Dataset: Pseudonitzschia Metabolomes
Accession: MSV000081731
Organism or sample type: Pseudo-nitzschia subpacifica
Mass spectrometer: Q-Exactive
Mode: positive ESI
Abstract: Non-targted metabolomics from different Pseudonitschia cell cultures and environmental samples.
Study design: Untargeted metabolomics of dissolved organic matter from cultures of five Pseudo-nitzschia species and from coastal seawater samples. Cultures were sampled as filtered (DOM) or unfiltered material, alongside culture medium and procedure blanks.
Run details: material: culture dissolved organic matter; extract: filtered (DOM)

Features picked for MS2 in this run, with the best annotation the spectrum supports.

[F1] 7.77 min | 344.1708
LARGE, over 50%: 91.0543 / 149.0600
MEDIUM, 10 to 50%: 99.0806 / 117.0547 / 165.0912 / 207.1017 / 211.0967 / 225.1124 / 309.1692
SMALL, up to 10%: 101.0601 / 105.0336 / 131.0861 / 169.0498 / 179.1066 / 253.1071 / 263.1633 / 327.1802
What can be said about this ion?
Tentative composition C16H26NO7+. Confidence 0.81.
Assigned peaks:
- m/z 225.1124 C12H17O4+
- m/z 211.0967 C11H15O4+
- m/z 207.1017 C12H15O3+
- m/z 179.1066 C11H15O2+
- m/z 165.0912 C10H13O2+
- m/z 149.0600 C9H9O2+
- m/z 117.0547 C5H9O3+
- m/z 105.0336 C7H5O+
- m/z 99.0806 C6H11O+
- m/z 91.0543 C7H7+

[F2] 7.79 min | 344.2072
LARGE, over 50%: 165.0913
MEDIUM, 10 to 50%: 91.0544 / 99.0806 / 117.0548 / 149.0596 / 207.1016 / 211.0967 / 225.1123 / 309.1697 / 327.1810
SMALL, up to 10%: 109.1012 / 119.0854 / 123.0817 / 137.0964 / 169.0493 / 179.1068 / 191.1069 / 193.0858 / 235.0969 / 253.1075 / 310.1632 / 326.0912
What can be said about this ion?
C17H30NO6+; most likely C17H26O6 as [M+NH4]+. No structure assigned. Confidence 0.95.
Assigned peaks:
- m/z 327.1810 C17H27O6+
- m/z 309.1697 C17H25O5+
- m/z 225.1123 C12H17O4+
- m/z 211.0967 C11H15O4+
- m/z 179.1068 C11H15O2+
- m/z 165.0913 C10H13O2+
- m/z 149.0596 C9H9O2+
- m/z 137.0964 C9H13O+
- m/z 117.0548 C5H9O3+
- m/z 109.1012 C8H13+
- m/z 99.0806 C6H11O+
- m/z 91.0544 C7H7+

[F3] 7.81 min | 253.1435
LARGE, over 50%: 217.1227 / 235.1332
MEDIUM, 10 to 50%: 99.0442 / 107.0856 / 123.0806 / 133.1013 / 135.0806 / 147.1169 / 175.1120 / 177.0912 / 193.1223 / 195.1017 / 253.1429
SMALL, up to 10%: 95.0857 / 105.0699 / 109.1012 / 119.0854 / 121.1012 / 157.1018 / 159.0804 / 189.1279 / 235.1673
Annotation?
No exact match. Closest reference: artemisinin, CC1CCC2C(C)C(=O)OC3OC4(C)CCC1C32OO4 ([M+H-H2O]+ 265.1434), shifted by -12.0000 (-C). 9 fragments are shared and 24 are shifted. That gives C14H21O4+. The scaffold is a hypothesis.
Assigned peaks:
- m/z 253.1429 C14H21O4+ precursor
- m/z 235.1332 C14H19O3+
- m/z 217.1227 C14H17O2+
- m/z 195.1017 C11H15O3+
- m/z 193.1223 C12H17O2+
- m/z 189.1279 C13H17O+
- m/z 177.0912 C11H13O2+
- m/z 175.1120 C12H15O+
- m/z 159.0804 C11H11O+
- m/z 147.1169 C11H15+
- m/z 135.0806 C9H11O+
- m/z 133.1013 C10H13+
- m/z 123.0806 C8H11O+
- m/z 121.1012 C9H13+
- m/z 119.0854 C9H11+
- m/z 109.1012 C8H13+
- m/z 107.0856 C8H11+
- m/z 105.0699 C8H9+
- m/z 99.0442 C5H7O2+
- m/z 95.0857 C7H11+

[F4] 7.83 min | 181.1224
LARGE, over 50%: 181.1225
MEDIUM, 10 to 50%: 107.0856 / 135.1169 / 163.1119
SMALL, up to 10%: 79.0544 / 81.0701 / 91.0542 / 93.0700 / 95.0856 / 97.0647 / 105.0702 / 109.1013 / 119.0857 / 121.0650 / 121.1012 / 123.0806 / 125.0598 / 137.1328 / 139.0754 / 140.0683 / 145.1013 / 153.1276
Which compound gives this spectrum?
[M+H]+, C11H16O2, O1C(=O)C=C2C(C)(C)CCCC12C, Dihydroactinidiolide [level 2].
Assigned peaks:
- m/z 181.1225 C11H17O2+ precursor
- m/z 163.1119 C11H15O+
- m/z 153.1276 C10H17O+
- m/z 145.1013 C11H13+
- m/z 139.0754 C8H11O2+
- m/z 137.1328 C10H17+
- m/z 135.1169 C10H15+
- m/z 125.0598 C7H9O2+
- m/z 123.0806 C8H11O+
- m/z 121.1012 C9H13+
- m/z 121.0650 C8H9O+
- m/z 119.0857 C9H11+
- m/z 109.1013 C8H13+
- m/z 107.0856 C8H11+
- m/z 105.0702 C8H9+
- m/z 97.0647 C6H9O+
- m/z 95.0856 C7H11+
- m/z 93.0700 C7H9+
- m/z 91.0542 C7H7+
- m/z 81.0701 C6H9+
- m/z 79.0544 C6H7+

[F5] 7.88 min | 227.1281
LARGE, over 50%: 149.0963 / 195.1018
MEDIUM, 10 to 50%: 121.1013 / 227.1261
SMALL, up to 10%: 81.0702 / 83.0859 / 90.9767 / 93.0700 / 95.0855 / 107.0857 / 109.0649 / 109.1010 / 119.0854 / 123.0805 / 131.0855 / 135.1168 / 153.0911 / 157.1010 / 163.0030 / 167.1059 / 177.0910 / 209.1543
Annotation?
C12H19O4+; most likely C12H18O4 as [M+H]+. No structure assigned. Confidence 0.96.
Assigned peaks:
- m/z 227.1261 C12H19O4+ precursor
- m/z 195.1018 C11H15O3+
- m/z 177.0910 C11H13O2+
- m/z 149.0963 C10H13O+
- m/z 121.1013 C9H13+
- m/z 107.0857 C8H11+
- m/z 93.0700 C7H9+

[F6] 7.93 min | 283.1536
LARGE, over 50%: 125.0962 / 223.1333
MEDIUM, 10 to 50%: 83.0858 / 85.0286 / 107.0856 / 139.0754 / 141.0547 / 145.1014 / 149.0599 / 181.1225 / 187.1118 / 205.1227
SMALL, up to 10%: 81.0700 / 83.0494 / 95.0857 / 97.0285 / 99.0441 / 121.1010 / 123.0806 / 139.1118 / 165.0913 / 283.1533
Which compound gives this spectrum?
Ion formula C15H23O5+; adduct and structure open. Confidence 1.00.
Assigned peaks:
- m/z 283.1533 C15H23O5+ precursor
- m/z 223.1333 C13H19O3+
- m/z 205.1227 C13H17O2+
- m/z 187.1118 C13H15O+
- m/z 181.1225 C11H17O2+
- m/z 165.0913 C10H13O2+
- m/z 149.0599 C9H9O2+
- m/z 145.1014 C11H13+
- m/z 141.0547 C7H9O3+
- m/z 139.1118 C9H15O+
- m/z 139.0754 C8H11O2+
- m/z 125.0962 C8H13O+
- m/z 121.1010 C9H13+
- m/z 107.0856 C8H11+
- m/z 85.0286 C4H5O2+
- m/z 83.0858 C6H11+
- m/z 83.0494 C5H7O+

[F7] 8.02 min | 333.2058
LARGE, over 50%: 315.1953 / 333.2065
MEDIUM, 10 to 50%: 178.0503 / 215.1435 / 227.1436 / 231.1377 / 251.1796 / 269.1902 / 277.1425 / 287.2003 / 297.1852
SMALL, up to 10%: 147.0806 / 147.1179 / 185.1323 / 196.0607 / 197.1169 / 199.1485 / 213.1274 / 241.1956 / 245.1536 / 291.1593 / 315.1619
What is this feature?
Ion formula C20H29O4+; adduct and structure open. Confidence 0.99.
Assigned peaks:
- m/z 333.2065 C20H29O4+ precursor
- m/z 315.1953 C20H27O3+
- m/z 297.1852 C20H25O2+
- m/z 291.1593 C17H23O4+
- m/z 287.2003 C19H27O2+
- m/z 269.1902 C19H25O+
- m/z 251.1796 C19H23+
- m/z 245.1536 C16H21O2+
- m/z 241.1956 C18H25+
- m/z 231.1377 C15H19O2+
- m/z 227.1436 C16H19O+
- m/z 215.1435 C15H19O+
- m/z 213.1274 C15H17O+
- m/z 199.1485 C15H19+
- m/z 197.1169 C11H17O3+
- m/z 185.1323 C14H17+
- m/z 147.1179 C11H15+
- m/z 147.0806 C10H11O+

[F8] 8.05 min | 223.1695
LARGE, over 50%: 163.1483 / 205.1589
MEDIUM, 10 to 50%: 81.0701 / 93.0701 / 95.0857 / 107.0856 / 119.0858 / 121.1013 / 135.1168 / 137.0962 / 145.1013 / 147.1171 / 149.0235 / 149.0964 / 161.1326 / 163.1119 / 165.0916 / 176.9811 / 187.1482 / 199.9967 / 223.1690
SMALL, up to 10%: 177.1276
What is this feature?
Ion formula C14H23O2+; adduct and structure open. Confidence 1.00.
Assigned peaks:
- m/z 223.1690 C14H23O2+ precursor
- m/z 205.1589 C14H21O+
- m/z 187.1482 C14H19+
- m/z 177.1276 C12H17O+
- m/z 165.0916 C10H13O2+
- m/z 163.1483 C12H19+
- m/z 163.1119 C11H15O+
- m/z 161.1326 C12H17+
- m/z 149.0964 C10H13O+
- m/z 147.1171 C11H15+
- m/z 145.1013 C11H13+
- m/z 137.0962 C9H13O+
- m/z 135.1168 C10H15+
- m/z 121.1013 C9H13+
- m/z 119.0858 C9H11+
- m/z 107.0856 C8H11+
- m/z 95.0857 C7H11+
- m/z 93.0701 C7H9+
- m/z 81.0701 C6H9+

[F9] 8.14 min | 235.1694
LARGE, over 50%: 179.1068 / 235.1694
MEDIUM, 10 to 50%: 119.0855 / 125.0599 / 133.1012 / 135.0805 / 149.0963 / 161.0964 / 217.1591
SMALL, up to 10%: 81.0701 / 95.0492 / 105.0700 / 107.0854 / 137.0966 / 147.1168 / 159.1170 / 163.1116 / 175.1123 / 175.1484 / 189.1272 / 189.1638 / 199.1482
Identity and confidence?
C15H23O2+; most likely C15H22O2 as [M+H]+. No structure assigned. Confidence 0.84.
Assigned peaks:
- m/z 235.1694 C15H23O2+ precursor
- m/z 217.1591 C15H21O+
- m/z 199.1482 C15H19+
- m/z 189.1638 C14H21+
- m/z 189.1272 C13H17O+
- m/z 179.1068 C11H15O2+
- m/z 175.1484 C13H19+
- m/z 175.1123 C12H15O+
- m/z 163.1116 C11H15O+
- m/z 161.0964 C11H13O+
- m/z 159.1170 C12H15+
- m/z 149.0963 C10H13O+
- m/z 147.1168 C11H15+
- m/z 137.0966 C9H13O+
- m/z 135.0805 C9H11O+
- m/z 133.1012 C10H13+
- m/z 125.0599 C7H9O2+
- m/z 119.0855 C9H11+
- m/z 107.0854 C8H11+
- m/z 105.0700 C8H9+
- m/z 95.0492 C6H7O+
- m/z 81.0701 C6H9+

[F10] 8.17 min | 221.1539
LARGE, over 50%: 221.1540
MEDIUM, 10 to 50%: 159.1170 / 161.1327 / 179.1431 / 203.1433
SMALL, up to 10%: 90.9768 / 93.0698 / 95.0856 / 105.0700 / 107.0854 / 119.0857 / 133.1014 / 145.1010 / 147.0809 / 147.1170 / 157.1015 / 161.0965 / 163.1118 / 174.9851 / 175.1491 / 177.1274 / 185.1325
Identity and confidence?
Ion formula C14H21O2+; adduct and structure open. Confidence 0.99.
Assigned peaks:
- m/z 221.1540 C14H21O2+ precursor
- m/z 203.1433 C14H19O+
- m/z 185.1325 C14H17+
- m/z 179.1431 C12H19O+
- m/z 177.1274 C12H17O+
- m/z 175.1491 C13H19+
- m/z 163.1118 C11H15O+
- m/z 161.1327 C12H17+
- m/z 161.0965 C11H13O+
- m/z 159.1170 C12H15+
- m/z 157.1015 C12H13+
- m/z 147.1170 C11H15+
- m/z 147.0809 C10H11O+
- m/z 145.1010 C11H13+
- m/z 133.1014 C10H13+
- m/z 119.0857 C9H11+
- m/z 107.0854 C8H11+
- m/z 105.0700 C8H9+
- m/z 95.0856 C7H11+
- m/z 93.0698 C7H9+

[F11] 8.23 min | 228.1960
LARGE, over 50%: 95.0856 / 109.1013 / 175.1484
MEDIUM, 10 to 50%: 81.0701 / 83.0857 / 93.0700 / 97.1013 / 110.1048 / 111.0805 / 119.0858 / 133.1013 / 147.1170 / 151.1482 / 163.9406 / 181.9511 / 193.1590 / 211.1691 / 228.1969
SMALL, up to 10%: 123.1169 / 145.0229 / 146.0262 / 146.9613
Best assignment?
Ion formula C13H26NO2+; adduct and structure open. Confidence 1.00.
Assigned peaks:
- m/z 228.1969 C13H26NO2+ precursor
- m/z 211.1691 C13H23O2+
- m/z 193.1590 C13H21O+
- m/z 175.1484 C13H19+
- m/z 151.1482 C11H19+
- m/z 147.1170 C11H15+
- m/z 133.1013 C10H13+
- m/z 123.1169 C9H15+
- m/z 119.0858 C9H11+
- m/z 111.0805 C7H11O+
- m/z 109.1013 C8H13+
- m/z 97.1013 C7H13+
- m/z 95.0856 C7H11+
- m/z 93.0700 C7H9+
- m/z 83.0857 C6H11+
- m/z 81.0701 C6H9+

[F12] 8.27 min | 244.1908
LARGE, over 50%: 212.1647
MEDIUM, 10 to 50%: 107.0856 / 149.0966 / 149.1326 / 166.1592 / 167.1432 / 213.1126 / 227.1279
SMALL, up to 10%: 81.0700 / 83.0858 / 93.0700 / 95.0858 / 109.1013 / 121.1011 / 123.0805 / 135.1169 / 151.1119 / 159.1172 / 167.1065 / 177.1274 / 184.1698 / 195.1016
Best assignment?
Ion formula C13H26NO3+; adduct and structure open. Confidence 1.00.
Assigned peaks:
- m/z 212.1647 C12H22NO2+
- m/z 184.1698 C11H22NO+
- m/z 177.1274 C12H17O+
- m/z 167.1432 C11H19O+
- m/z 167.1065 C10H15O2+
- m/z 166.1592 C11H20N+
- m/z 159.1172 C12H15+
- m/z 151.1119 C10H15O+
- m/z 149.1326 C11H17+
- m/z 149.0966 C10H13O+
- m/z 135.1169 C10H15+
- m/z 123.0805 C8H11O+
- m/z 121.1011 C9H13+
- m/z 109.1013 C8H13+
- m/z 107.0856 C8H11+
- m/z 95.0858 C7H11+
- m/z 93.0700 C7H9+
- m/z 83.0858 C6H11+
- m/z 81.0700 C6H9+

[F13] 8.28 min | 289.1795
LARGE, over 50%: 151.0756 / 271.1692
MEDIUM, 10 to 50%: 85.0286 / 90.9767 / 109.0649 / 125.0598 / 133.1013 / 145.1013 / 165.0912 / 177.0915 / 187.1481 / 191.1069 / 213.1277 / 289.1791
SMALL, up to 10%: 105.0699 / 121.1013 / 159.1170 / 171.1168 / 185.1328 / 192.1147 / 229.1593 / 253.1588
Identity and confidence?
Ion formula C18H25O3+; adduct and structure open. Confidence 1.00.
Assigned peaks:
- m/z 289.1791 C18H25O3+ precursor
- m/z 271.1692 C18H23O2+
- m/z 253.1588 C18H21O+
- m/z 229.1593 C16H21O+
- m/z 213.1277 C15H17O+
- m/z 191.1069 C12H15O2+
- m/z 187.1481 C14H19+
- m/z 185.1328 C14H17+
- m/z 177.0915 C11H13O2+
- m/z 171.1168 C13H15+
- m/z 165.0912 C10H13O2+
- m/z 159.1170 C12H15+
- m/z 151.0756 C9H11O2+
- m/z 145.1013 C11H13+
- m/z 133.1013 C10H13+
- m/z 125.0598 C7H9O2+
- m/z 121.1013 C9H13+
- m/z 109.0649 C7H9O+
- m/z 105.0699 C8H9+
- m/z 85.0286 C4H5O2+

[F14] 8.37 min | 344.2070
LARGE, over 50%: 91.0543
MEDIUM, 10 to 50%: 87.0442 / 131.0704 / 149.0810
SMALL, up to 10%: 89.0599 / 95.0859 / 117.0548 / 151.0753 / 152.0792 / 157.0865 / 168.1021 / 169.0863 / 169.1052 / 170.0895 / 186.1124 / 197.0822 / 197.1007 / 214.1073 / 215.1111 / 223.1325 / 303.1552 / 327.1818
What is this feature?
C17H30NO6+; most likely C17H26O6 as [M+NH4]+. No structure assigned. Likely class: Benzene and substituted derivatives. Confidence 0.99.
Possible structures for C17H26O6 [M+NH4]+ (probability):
- COC(=O)CCOCCOCCOCCOCc1ccccc1: 0.40
- other: 0.60
Assigned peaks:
- m/z 169.0863 C9H13O3+
- m/z 149.0810 C6H13O4+
- m/z 131.0704 C6H11O3+
- m/z 117.0548 C5H9O3+
- m/z 91.0543 C7H7+
- m/z 89.0599 C4H9O2+
- m/z 87.0442 C4H7O2+

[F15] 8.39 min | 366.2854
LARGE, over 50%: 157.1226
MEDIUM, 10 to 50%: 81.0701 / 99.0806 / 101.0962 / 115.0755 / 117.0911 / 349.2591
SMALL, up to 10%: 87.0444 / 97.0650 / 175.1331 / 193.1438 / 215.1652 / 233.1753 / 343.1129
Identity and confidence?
C18H40NO6+; most likely C18H36O6 as [M+NH4]+. No structure assigned. Confidence 0.96.
Possible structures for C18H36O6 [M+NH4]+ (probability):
- C=CCOCC(C)OCC(C)OCC(C)OCC(C)OCC(C)O: 0.17
- CC1COC(C)COC(C)COC(C)COC(C)COC(C)CO1: 0.11
- 1,5,9,13,17,21-hexaoxacyclotetracosane, C1COCCCOCCCOCCCOCCCOCCCOC1: 0.07
- C=CCOC(C)COC(C)COC(C)COC(C)COC(C)CO: 0.04
- other: 0.61
Assigned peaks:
- m/z 349.2591 C18H37O6+
- m/z 175.1331 C9H19O3+
- m/z 157.1226 C9H17O2+
- m/z 117.0911 C6H13O2+
- m/z 115.0755 C6H11O2+
- m/z 101.0962 C6H13O+
- m/z 99.0806 C6H11O+
- m/z 97.0650 C6H9O+
- m/z 81.0701 C6H9+

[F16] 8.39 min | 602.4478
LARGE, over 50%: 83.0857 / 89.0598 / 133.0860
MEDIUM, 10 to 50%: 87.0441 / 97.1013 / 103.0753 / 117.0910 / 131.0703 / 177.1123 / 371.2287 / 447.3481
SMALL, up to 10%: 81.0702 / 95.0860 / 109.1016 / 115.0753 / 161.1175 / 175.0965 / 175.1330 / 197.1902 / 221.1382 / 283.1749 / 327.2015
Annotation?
C29H64NO11+; most likely C29H60O11 as [M+NH4]+. No structure assigned. Confidence 0.96.
Possible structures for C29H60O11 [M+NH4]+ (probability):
- CCCCCCCCCCCCC(OO)OCCOCCOCCOCCOCCOCCOCCOCCO: 0.06
- OCCCCCCCCCCCOCCOCCOCCOCCOCCOCCOCCOCCOCCO (in silico): 0.05
- CCCCCCCCCC(O)COCCOCCOCCOCCOCCOCCOCCOCCOCCO: 0.05
- other: 0.84
Assigned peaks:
- m/z 371.2287 C16H35O9+
- m/z 327.2015 C14H31O8+
- m/z 283.1749 C12H27O7+
- m/z 221.1382 C10H21O5+
- m/z 177.1123 C8H17O4+
- m/z 175.1330 C9H19O3+
- m/z 161.1175 C8H17O3+
- m/z 133.0860 C6H13O3+
- m/z 131.0703 C6H11O3+
- m/z 117.0910 C6H13O2+
- m/z 115.0753 C6H11O2+
- m/z 109.1016 C8H13+
- m/z 103.0753 C5H11O2+
- m/z 97.1013 C7H13+
- m/z 89.0598 C4H9O2+
- m/z 87.0441 C4H7O2+
- m/z 83.0857 C6H11+
- m/z 81.0702 C6H9+

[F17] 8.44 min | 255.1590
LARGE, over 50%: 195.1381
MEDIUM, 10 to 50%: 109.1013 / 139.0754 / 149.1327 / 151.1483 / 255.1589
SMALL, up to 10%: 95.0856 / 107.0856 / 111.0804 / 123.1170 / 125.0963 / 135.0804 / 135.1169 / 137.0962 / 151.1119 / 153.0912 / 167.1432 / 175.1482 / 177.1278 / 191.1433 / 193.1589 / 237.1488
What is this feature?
Ion formula C14H23O4+; adduct and structure open. Confidence 0.99.
Assigned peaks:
- m/z 255.1589 C14H23O4+ precursor
- m/z 195.1381 C12H19O2+
- m/z 191.1433 C13H19O+
- m/z 167.1432 C11H19O+
- m/z 151.1483 C11H19+
- m/z 149.1327 C11H17+
- m/z 139.0754 C8H11O2+
- m/z 137.0962 C9H13O+
- m/z 109.1013 C8H13+
- m/z 95.0856 C7H11+

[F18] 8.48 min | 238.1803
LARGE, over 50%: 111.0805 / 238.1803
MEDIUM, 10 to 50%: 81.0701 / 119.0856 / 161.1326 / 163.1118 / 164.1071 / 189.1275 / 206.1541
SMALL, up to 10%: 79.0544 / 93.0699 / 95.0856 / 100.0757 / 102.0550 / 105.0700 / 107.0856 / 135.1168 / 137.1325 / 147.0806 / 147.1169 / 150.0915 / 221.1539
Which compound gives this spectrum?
Ion formula C14H24NO2+; adduct and structure open. Confidence 0.95.
Assigned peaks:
- m/z 238.1803 C14H24NO2+ precursor
- m/z 221.1539 C14H21O2+
- m/z 206.1541 C13H20NO+
- m/z 189.1275 C13H17O+
- m/z 164.1071 C10H14NO+
- m/z 163.1118 C11H15O+
- m/z 161.1326 C12H17+
- m/z 150.0915 C9H12NO+
- m/z 147.1169 C11H15+
- m/z 137.1325 C10H17+
- m/z 135.1168 C10H15+
- m/z 119.0856 C9H11+
- m/z 111.0805 C7H11O+
- m/z 107.0856 C8H11+
- m/z 105.0700 C8H9+
- m/z 102.0550 C4H8NO2+
- m/z 100.0757 C5H10NO+
- m/z 95.0856 C7H11+
- m/z 93.0699 C7H9+
- m/z 81.0701 C6H9+
- m/z 79.0544 C6H7+

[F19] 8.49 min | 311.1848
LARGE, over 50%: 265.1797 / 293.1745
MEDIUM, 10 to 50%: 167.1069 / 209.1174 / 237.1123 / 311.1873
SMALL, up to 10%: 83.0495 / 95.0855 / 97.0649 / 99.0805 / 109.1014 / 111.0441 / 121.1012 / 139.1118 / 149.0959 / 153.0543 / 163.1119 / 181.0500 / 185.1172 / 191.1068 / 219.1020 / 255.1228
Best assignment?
C17H27O5+; most likely C17H26O5 as [M+H]+. No structure assigned. Confidence 0.85.
Assigned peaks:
- m/z 311.1873 C17H27O5+ precursor
- m/z 293.1745 C17H25O4+
- m/z 265.1797 C16H25O3+
- m/z 237.1123 C13H17O4+
- m/z 209.1174 C12H17O3+
- m/z 191.1068 C12H15O2+
- m/z 185.1172 C10H17O3+
- m/z 181.0500 C9H9O4+
- m/z 167.1069 C10H15O2+
- m/z 139.1118 C9H15O+
- m/z 99.0805 C6H11O+

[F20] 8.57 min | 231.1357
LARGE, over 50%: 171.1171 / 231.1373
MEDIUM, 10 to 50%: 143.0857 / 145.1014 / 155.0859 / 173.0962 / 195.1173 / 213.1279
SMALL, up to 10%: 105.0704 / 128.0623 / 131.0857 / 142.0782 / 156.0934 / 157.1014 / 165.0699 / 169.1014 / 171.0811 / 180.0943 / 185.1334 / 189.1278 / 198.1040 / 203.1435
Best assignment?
Ion formula C15H19O2+; adduct and structure open. Confidence 0.92.
Assigned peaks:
- m/z 231.1373 C15H19O2+ precursor
- m/z 213.1279 C15H17O+
- m/z 198.1040 C14H14O+•
- m/z 195.1173 C15H15+
- m/z 189.1278 C13H17O+
- m/z 185.1334 C14H17+
- m/z 173.0962 C12H13O+
- m/z 171.1171 C13H15+
- m/z 169.1014 C13H13+
- m/z 157.1014 C12H13+
- m/z 156.0934 C12H12+•
- m/z 155.0859 C12H11+
- m/z 145.1014 C11H13+
- m/z 143.0857 C11H11+
- m/z 131.0857 C10H11+

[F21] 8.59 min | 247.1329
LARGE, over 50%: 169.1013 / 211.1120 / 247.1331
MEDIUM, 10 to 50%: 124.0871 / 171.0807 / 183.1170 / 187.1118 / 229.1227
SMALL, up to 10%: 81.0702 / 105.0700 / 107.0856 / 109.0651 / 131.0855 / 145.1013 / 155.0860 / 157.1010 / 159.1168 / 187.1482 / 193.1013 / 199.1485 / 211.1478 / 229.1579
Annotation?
Ion formula C15H19O3+; adduct and structure open. Confidence 1.00.
Assigned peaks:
- m/z 247.1331 C15H19O3+ precursor
- m/z 229.1227 C15H17O2+
- m/z 211.1120 C15H15O+
- m/z 193.1013 C15H13+
- m/z 187.1118 C13H15O+
- m/z 183.1170 C14H15+
- m/z 171.0807 C12H11O+
- m/z 169.1013 C13H13+
- m/z 159.1168 C12H15+
- m/z 157.1010 C12H13+
- m/z 155.0860 C12H11+
- m/z 145.1013 C11H13+
- m/z 131.0855 C10H11+
- m/z 109.0651 C7H9O+
- m/z 107.0856 C8H11+
- m/z 105.0700 C8H9+
- m/z 81.0702 C6H9+

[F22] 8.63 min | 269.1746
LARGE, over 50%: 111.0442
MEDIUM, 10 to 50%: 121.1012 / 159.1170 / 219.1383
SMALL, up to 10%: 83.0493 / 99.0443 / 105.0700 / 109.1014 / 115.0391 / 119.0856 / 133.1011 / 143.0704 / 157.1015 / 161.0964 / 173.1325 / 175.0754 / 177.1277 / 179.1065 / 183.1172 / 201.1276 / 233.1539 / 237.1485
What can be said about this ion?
C15H25O4+; most likely C15H24O4 as [M+H]+. No structure assigned. Confidence 0.75.
Assigned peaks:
- m/z 233.1539 C15H21O2+
- m/z 219.1383 C14H19O2+
- m/z 201.1276 C14H17O+
- m/z 183.1172 C14H15+
- m/z 173.1325 C13H17+
- m/z 159.1170 C12H15+
- m/z 157.1015 C12H13+
- m/z 143.0704 C7H11O3+
- m/z 133.1011 C10H13+
- m/z 121.1012 C9H13+
- m/z 119.0856 C9H11+
- m/z 111.0442 C6H7O2+
- m/z 83.0493 C5H7O+

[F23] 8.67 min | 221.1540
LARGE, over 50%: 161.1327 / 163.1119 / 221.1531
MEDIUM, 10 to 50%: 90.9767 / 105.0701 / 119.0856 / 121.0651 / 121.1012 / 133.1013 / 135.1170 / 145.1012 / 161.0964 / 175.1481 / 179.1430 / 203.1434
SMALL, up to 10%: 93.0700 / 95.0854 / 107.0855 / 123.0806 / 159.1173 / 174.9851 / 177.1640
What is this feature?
Ion formula C14H21O2+; adduct and structure open. Confidence 1.00.
Assigned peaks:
- m/z 221.1531 C14H21O2+ precursor
- m/z 203.1434 C14H19O+
- m/z 179.1430 C12H19O+
- m/z 177.1640 C13H21+
- m/z 175.1481 C13H19+
- m/z 163.1119 C11H15O+
- m/z 161.1327 C12H17+
- m/z 161.0964 C11H13O+
- m/z 159.1173 C12H15+
- m/z 145.1012 C11H13+
- m/z 135.1170 C10H15+
- m/z 133.1013 C10H13+
- m/z 123.0806 C8H11O+
- m/z 121.1012 C9H13+
- m/z 121.0651 C8H9O+
- m/z 119.0856 C9H11+
- m/z 107.0855 C8H11+
- m/z 105.0701 C8H9+
- m/z 95.0854 C7H11+
- m/z 93.0700 C7H9+

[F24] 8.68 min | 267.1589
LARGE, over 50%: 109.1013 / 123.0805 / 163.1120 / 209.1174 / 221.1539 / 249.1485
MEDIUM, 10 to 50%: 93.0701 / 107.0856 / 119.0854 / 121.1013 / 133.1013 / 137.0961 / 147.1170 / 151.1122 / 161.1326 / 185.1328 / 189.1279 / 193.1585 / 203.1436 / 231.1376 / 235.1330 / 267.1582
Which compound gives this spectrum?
Ion formula C15H23O4+; adduct and structure open. Confidence 1.00.
Possible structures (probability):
- Dihydroartemisinin, CC1CCC2C(C)C(O)OC3OC4(C)CCC1C32OO4 as [M+H-H2O]+: 0.10
- CC1=COC2OC3(C)CCC4C(C)CCC1C24OO3 as [M+H]+: 0.06
- Deoxyartemisinin, CC1CCC2C(C)C(=O)OC3OC4(C)CCC1C32O4 as [M+H]+: 0.05
- other: 0.79
Assigned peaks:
- m/z 267.1582 C15H23O4+ precursor
- m/z 249.1485 C15H21O3+
- m/z 235.1330 C14H19O3+
- m/z 231.1376 C15H19O2+
- m/z 221.1539 C14H21O2+
- m/z 209.1174 C12H17O3+
- m/z 203.1436 C14H19O+
- m/z 193.1585 C13H21O+
- m/z 189.1279 C13H17O+
- m/z 185.1328 C14H17+
- m/z 163.1120 C11H15O+
- m/z 161.1326 C12H17+
- m/z 151.1122 C10H15O+
- m/z 147.1170 C11H15+
- m/z 137.0961 C9H13O+
- m/z 133.1013 C10H13+
- m/z 123.0805 C8H11O+
- m/z 121.1013 C9H13+
- m/z 119.0854 C9H11+
- m/z 109.1013 C8H13+
- m/z 107.0856 C8H11+
- m/z 93.0701 C7H9+

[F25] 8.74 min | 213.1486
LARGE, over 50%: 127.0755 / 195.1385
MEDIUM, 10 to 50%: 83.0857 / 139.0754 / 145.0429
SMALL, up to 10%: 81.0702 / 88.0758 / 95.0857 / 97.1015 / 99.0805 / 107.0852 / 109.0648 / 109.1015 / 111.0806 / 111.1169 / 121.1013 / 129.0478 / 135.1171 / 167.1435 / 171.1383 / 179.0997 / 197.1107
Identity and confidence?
Ion formula C12H21O3+; adduct and structure open. Confidence 1.00.
Assigned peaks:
- m/z 195.1385 C12H19O2+
- m/z 171.1383 C10H19O2+
- m/z 139.0754 C8H11O2+
- m/z 135.1171 C10H15+
- m/z 127.0755 C7H11O2+
- m/z 111.1169 C8H15+
- m/z 109.0648 C7H9O+
- m/z 99.0805 C6H11O+
- m/z 97.1015 C7H13+
- m/z 83.0857 C6H11+
- m/z 81.0702 C6H9+
